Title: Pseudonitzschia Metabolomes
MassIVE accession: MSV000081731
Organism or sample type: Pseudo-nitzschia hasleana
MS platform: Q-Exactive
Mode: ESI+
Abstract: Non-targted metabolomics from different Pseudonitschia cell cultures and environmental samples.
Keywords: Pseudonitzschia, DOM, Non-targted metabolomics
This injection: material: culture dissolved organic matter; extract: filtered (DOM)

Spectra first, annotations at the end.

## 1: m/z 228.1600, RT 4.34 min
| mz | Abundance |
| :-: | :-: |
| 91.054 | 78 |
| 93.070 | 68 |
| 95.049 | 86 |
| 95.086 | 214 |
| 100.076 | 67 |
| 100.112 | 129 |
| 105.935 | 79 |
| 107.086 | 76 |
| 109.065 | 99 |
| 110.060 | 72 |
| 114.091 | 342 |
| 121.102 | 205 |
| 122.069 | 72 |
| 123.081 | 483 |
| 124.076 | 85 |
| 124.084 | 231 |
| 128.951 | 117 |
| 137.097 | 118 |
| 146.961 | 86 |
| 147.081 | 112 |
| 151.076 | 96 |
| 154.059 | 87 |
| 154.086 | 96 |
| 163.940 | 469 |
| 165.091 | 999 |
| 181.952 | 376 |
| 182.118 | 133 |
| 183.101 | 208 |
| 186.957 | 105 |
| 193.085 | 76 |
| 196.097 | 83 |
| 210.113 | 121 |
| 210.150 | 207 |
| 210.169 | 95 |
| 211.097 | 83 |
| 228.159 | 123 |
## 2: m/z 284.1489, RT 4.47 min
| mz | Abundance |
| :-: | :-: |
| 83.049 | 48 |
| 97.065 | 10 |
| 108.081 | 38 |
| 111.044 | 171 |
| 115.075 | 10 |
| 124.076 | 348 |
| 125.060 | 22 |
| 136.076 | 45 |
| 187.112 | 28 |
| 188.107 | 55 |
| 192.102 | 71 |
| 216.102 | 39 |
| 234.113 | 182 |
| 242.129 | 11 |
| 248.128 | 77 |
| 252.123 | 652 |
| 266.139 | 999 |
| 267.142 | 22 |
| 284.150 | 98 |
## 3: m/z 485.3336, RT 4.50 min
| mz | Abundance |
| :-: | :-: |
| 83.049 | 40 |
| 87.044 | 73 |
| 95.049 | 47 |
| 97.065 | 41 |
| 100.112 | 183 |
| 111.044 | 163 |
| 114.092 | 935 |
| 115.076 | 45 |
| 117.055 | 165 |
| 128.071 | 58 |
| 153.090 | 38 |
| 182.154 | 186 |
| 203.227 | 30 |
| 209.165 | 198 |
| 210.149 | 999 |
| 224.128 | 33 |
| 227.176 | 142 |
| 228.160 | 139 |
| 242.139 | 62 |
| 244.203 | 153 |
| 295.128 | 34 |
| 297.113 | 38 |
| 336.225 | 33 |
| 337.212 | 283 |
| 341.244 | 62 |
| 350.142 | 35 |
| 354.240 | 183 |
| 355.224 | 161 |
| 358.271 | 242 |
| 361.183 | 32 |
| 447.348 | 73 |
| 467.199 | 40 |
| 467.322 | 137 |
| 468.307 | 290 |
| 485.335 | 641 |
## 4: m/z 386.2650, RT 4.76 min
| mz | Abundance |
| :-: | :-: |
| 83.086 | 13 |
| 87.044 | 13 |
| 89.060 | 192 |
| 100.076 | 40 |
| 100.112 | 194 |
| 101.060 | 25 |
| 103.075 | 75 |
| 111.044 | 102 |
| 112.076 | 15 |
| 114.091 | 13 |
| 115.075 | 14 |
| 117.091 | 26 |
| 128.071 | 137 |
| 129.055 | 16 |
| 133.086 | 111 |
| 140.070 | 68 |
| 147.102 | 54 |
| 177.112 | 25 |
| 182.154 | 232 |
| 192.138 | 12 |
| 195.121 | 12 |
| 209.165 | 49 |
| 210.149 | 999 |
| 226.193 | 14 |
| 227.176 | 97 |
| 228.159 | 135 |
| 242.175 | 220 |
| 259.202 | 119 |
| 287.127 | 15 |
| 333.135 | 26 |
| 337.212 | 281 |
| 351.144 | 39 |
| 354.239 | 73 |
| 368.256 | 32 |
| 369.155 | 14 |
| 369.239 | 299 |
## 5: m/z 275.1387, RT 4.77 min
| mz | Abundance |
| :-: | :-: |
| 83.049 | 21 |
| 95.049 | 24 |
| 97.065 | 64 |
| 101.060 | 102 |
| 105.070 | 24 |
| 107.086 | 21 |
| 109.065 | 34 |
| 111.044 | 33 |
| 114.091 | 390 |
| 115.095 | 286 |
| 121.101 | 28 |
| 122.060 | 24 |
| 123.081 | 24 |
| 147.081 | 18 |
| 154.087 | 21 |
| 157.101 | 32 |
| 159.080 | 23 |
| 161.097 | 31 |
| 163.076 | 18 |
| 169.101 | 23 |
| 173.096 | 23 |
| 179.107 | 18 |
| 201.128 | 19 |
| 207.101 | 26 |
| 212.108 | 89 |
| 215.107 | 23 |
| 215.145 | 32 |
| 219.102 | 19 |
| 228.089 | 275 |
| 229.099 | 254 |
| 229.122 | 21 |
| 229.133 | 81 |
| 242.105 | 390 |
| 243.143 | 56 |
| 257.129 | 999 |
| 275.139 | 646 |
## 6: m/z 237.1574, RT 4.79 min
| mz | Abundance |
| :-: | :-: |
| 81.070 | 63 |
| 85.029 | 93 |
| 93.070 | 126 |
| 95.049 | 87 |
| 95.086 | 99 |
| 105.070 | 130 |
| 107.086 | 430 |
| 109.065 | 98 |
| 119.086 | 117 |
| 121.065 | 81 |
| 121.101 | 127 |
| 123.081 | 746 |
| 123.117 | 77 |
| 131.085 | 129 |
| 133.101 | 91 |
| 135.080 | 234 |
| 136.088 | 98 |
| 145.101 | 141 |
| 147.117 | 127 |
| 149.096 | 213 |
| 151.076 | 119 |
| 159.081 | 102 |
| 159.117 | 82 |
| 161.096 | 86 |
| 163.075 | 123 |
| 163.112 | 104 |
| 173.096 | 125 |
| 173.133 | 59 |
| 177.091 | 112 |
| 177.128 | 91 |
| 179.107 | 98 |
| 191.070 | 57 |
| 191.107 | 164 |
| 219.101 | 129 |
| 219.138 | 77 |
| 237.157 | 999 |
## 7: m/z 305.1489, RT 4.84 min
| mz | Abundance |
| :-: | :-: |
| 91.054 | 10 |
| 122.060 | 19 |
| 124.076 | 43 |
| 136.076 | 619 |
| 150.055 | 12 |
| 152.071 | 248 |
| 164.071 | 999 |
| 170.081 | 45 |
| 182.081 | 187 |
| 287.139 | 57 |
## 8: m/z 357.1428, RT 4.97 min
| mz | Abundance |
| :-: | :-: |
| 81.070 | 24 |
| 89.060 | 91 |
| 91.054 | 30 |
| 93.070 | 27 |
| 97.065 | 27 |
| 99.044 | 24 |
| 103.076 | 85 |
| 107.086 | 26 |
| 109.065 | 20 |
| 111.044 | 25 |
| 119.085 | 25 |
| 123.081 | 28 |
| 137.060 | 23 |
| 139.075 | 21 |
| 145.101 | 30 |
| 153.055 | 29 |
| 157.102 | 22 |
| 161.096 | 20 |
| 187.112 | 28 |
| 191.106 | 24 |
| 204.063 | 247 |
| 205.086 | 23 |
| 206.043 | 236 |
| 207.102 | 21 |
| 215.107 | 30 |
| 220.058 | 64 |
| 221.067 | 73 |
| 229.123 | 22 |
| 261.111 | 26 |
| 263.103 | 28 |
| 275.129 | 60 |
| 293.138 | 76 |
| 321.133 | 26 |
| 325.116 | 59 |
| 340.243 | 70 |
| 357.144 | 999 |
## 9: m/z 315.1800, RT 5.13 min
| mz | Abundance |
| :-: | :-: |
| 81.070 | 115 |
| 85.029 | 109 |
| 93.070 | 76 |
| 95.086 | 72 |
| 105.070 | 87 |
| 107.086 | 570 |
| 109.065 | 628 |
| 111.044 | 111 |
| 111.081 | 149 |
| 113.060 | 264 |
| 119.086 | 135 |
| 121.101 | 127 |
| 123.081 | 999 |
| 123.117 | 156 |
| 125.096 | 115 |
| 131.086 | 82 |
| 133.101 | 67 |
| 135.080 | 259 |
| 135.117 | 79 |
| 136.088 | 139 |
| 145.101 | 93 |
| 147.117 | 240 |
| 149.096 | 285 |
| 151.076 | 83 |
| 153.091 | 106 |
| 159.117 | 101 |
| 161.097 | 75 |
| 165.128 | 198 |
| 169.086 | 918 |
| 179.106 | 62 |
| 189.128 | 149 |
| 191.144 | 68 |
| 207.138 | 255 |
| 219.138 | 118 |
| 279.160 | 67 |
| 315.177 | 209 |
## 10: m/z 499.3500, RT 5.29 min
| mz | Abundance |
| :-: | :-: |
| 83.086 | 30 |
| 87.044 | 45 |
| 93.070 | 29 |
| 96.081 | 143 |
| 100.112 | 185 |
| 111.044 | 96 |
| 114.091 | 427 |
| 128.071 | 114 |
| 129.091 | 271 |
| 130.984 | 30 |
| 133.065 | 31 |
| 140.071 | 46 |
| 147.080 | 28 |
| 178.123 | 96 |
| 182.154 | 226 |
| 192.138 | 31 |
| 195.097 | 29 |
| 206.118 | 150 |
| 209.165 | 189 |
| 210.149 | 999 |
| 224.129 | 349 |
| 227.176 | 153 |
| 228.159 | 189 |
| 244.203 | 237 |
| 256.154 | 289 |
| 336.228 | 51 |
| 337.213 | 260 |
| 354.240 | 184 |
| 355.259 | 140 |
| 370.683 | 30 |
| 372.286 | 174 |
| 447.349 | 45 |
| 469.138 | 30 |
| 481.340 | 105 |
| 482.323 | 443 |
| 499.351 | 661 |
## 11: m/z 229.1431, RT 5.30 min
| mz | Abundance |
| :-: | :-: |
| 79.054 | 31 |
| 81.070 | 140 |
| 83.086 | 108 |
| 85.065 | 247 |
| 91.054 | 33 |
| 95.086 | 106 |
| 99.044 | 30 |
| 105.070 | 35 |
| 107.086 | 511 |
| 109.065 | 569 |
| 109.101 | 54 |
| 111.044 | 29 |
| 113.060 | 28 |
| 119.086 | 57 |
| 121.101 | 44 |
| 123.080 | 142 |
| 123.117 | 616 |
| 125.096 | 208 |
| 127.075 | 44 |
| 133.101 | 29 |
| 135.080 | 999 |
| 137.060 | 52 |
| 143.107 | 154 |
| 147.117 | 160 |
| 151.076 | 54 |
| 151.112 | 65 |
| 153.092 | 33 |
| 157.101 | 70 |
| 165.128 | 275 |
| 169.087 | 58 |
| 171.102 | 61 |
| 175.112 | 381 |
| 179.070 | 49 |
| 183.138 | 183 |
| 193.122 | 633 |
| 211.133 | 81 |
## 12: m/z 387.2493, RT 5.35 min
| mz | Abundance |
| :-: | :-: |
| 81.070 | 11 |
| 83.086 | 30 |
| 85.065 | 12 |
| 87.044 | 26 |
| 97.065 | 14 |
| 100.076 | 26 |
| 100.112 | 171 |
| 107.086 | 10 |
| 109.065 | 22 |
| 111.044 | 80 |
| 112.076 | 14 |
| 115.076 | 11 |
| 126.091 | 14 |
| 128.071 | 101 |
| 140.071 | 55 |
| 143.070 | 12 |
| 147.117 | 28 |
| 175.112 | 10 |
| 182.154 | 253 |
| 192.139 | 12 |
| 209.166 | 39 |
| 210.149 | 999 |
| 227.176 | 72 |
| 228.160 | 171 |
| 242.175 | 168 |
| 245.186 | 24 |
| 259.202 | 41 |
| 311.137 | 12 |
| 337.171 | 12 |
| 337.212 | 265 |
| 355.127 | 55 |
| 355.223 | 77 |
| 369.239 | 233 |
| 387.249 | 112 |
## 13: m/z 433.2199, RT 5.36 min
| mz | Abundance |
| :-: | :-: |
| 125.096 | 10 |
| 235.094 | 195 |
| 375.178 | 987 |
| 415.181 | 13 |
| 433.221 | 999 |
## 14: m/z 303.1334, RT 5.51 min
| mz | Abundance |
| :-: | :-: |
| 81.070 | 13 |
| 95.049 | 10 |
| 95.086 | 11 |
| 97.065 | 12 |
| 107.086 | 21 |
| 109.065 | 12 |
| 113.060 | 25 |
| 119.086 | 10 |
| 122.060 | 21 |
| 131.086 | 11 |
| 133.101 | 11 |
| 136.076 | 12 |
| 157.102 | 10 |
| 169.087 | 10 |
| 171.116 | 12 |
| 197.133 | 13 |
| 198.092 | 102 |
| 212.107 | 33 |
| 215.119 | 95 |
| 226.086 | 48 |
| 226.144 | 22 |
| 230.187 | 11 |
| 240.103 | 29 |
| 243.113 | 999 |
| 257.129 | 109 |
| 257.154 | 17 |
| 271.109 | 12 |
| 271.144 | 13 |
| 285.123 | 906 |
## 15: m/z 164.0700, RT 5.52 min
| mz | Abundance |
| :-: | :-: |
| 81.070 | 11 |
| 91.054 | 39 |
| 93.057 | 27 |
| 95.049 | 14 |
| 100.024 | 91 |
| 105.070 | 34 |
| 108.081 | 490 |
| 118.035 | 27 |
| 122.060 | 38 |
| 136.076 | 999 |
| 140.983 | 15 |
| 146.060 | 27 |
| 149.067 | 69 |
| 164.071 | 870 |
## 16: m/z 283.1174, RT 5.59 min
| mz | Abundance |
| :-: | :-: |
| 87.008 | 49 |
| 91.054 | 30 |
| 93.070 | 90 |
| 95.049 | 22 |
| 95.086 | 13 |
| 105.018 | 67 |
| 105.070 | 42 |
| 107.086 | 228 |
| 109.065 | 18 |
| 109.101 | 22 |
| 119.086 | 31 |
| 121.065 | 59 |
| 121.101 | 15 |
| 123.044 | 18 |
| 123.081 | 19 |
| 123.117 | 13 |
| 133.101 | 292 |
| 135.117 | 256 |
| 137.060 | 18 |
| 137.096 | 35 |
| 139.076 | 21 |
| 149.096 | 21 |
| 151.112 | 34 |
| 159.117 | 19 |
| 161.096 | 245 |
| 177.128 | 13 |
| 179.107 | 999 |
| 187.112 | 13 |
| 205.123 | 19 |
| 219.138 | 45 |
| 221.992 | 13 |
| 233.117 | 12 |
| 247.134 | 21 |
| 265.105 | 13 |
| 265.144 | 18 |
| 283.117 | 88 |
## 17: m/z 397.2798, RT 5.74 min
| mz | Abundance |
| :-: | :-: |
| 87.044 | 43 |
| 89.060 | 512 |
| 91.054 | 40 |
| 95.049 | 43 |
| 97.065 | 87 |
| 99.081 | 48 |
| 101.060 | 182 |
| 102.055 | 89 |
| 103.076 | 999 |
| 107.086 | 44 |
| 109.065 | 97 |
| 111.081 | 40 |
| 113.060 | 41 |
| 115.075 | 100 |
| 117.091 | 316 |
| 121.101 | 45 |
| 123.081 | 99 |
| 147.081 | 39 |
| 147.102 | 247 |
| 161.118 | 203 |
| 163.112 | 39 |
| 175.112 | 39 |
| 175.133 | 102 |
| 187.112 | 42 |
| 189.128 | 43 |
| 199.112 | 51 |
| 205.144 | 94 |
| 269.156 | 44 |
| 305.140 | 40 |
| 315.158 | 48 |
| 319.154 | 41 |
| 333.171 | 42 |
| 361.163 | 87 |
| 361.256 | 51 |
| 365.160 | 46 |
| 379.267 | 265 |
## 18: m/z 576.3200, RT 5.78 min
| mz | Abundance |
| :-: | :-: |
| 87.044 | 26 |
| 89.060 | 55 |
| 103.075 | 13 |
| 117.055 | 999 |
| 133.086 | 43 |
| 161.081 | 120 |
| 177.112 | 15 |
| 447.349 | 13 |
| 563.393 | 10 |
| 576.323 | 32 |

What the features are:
1 (228.1600): Main product ions: 165.091 C10H13O2+, 123.081 C8H11O+, 114.091 C6H12NO+. Ion formula C12H22NO3+; adduct and structure open. (p = 0.91)
2 (284.1489): Best ion formula, uncertain: C14H22NO5+. (p = 0.53)
3 (485.3336): Peaks explained: 468.307 C24H42N3O6+, 337.212 C18H29N2O4+, 210.149 C12H20NO2+, 209.165 C12H21N2O+, 182.154 C11H20NO+, 114.092 C6H12NO+. Likely formula C24H44N4O6 ([M+H]+, ion C24H45N4O6+). (p = 0.97)
4 (386.2650): Likely formula C19H35N3O5 ([M+H]+, ion C19H36N3O5+). (p = 0.91)
5 (275.1387): Likely formula C15H18N2O3 ([M+H]+, ion C15H19N2O3+).
6 (237.1574): Likely formula C11H22N2O2 ([M+Na]+, ion C11H22N2NaO2+). Another ion of the same compound would help confirm this. (p = 0.93)
7 (305.1489): Fragments: 182.081 C9H12NO3+, 164.071 C9H10NO2+, 152.071 C8H10NO2+, 136.076 C8H10NO+. Ion formula C16H21N2O4+; adduct and structure open. (p = 1.00)
8 (357.1428): Ion formula C17H22N2NaO5+; adduct and structure open. Another ion of the same compound would help confirm this. (p = 0.95)
9 (315.1800): Main product ions: 169.086 C9H13O3+, 123.081 C8H11O+, 109.065 C7H9O+, 107.086 C8H11+. Ion formula C16H27O6+; adduct and structure open. (p = 0.91)
10 (499.3500): Likely formula C25H46N4O6 ([M+H]+, ion C25H47N4O6+). Likely class: Fatty Acyls.
11 (229.1431): Ion formula C12H21O4+; adduct and structure open.
12 (387.2493): Likely formula C19H34N2O6 ([M+H]+, ion C19H35N2O6+).
13 (433.2199): Assigned ions: 375.178 C19H28NaO6+, 235.094 C11H16NaO4+. Ion formula C22H34NaO7+; adduct and structure open. (p = 0.99)
14 (303.1334): Likely formula C16H18N2O4 ([M+H]+, ion C16H19N2O4+).
15 (164.0700): Ion formula C9H10NO2+; adduct and structure open.
16 (283.1174): Assigned ions: 179.107 C11H15O2+, 135.117 C10H15+, 133.101 C10H13+. Likely formula C14H18O6 ([M+H]+, ion C14H19O6+). (p = 0.84)
17 (397.2798): Peaks explained: 147.102 C7H15O3+, 117.091 C6H13O2+, 103.076 C5H11O2+, 89.060 C4H9O2+. Ion formula C19H41O8+; adduct and structure open. Likely class: Organooxygen compounds. (p = 0.99)
18 (576.3200): Fragment formulas: 161.081 C7H13O4+, 133.086 C6H13O3+, 117.055 C5H9O3+, 89.060 C4H9O2+. Likely formula C24H46O14 ([M+NH4]+, ion C24H50NO14+). (p = 0.98).
Possible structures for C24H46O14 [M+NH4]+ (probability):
  0.24 O=C(O)CCOCCOCCOCCOCCOCCOCCOCCOCCOCCOCCC(=O)O
  0.22 COC(=O)COCCOCCOCCOCCOCCOCCOCCOCCOCCOCC(=O)OC
  0.54 not listed
